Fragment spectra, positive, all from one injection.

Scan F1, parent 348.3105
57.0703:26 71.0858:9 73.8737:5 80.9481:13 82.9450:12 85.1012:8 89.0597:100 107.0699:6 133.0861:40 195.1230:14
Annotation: Composition C19H42NO4+; not identified further. RT = 281 s

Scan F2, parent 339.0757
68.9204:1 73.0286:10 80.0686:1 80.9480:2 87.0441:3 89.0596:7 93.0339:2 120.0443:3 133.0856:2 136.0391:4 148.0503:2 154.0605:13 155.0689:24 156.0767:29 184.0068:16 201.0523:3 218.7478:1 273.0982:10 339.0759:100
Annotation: Ion C13H15N4O5S+, likely [M+H]+ of C13H14N4O5S; structure open. Class: Benzene and substituted derivatives. RT = 154 s.
Structure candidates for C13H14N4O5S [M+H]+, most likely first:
COc1cc(NS(=O)(=O)c2ccc(NC=O)cc2)nc(OC)n1: 49%
COc1cc(OC)nc(NS(=O)(=O)c2ccc(NC=O)cc2)n1 (in silico): 6%
something else: 45%

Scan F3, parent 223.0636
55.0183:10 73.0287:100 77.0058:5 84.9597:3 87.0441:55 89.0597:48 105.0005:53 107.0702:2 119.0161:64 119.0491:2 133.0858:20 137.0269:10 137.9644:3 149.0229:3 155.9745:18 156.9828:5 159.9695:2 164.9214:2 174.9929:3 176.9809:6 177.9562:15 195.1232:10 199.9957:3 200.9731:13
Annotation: Assigned ions: 133.0858 C6H13O3+, 119.0161 C4H7O2S+, 105.0005 C3H5O2S+, 89.0597 C4H9O2+, 87.0441 C4H7O2+, 73.0287 C3H5O2+. Ion C8H15O5S+, likely [M+H]+ of C8H14O5S; structure open. RT = 67 s.
Structure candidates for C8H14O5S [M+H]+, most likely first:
methyl 3-(3-methoxy-3-oxopropyl)sulfinylpropanoate, COC(=O)CCS(=O)CCC(=O)OC: 53%
something else: 47%

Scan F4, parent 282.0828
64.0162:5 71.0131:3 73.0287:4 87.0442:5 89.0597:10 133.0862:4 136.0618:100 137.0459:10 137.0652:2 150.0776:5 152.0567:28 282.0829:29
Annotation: Ion C10H12N5O5+, likely [M+H]+ of C10H11N5O5; structure open. RT = 23 s

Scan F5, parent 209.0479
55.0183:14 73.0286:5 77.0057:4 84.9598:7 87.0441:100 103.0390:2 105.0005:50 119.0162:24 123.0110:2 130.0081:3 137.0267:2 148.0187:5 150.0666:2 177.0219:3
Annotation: Ion C7H13O5S+, likely [M+H]+ of C7H12O5S; structure open. RT = 27 s.
Structure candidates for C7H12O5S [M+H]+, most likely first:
COC(=O)CCS(=O)CCC(=O)O (in silico): 20%
something else: 80%

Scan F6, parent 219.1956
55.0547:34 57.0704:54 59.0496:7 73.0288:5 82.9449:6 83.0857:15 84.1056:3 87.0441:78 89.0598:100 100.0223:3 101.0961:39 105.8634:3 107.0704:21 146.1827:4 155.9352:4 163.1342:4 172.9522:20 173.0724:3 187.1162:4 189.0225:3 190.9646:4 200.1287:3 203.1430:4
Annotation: Ion C12H27O3+, likely [M+H]+ of C12H26O3; structure open. Class: Organooxygen compounds. RT = 244 s.
Structure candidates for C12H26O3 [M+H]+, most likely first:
1-[2-(2-butoxyethoxy)ethoxy]butane, CCCCOCCOCCOCCCC: 45%
something else: 55%

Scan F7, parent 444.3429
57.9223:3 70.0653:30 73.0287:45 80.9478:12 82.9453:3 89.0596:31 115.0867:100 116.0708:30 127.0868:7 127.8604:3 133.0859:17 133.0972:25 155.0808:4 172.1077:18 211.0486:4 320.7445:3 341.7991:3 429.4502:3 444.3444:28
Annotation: Fragments: 115.0867 C5H11N2O+, 73.0287 C3H5O2+. Ion C23H46N3O5+, likely [M+H]+ of C23H45N3O5; structure open. Class: Carboxylic acids and derivatives. RT = 222 s.
Structure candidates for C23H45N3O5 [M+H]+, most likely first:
CCCCCCCCCCCCCC(O)CC(=O)NCC(=O)NC(CCCN)C(=O)O (in silico): 21%
something else: 79%

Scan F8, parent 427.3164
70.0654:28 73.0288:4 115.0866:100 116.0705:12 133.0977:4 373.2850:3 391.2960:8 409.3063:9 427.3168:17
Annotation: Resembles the [M+H]+ spectrum of FA 16:1 amide of ornithine (m/z 369.3112); the precursor differs by +C2H2O2. (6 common, 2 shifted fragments) Likely C23H42N2O5, observed as [M+H]+. The scaffold is a hypothesis. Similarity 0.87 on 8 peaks. RT = 192 s

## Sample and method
Source given for the study: environmental samples
Instrument: Q Exactive
Preparation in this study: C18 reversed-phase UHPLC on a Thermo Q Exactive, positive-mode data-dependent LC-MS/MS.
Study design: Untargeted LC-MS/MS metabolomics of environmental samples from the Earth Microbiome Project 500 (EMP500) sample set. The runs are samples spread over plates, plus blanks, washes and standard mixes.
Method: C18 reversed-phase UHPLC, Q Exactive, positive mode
Data set: EMP 500 Metabolomics
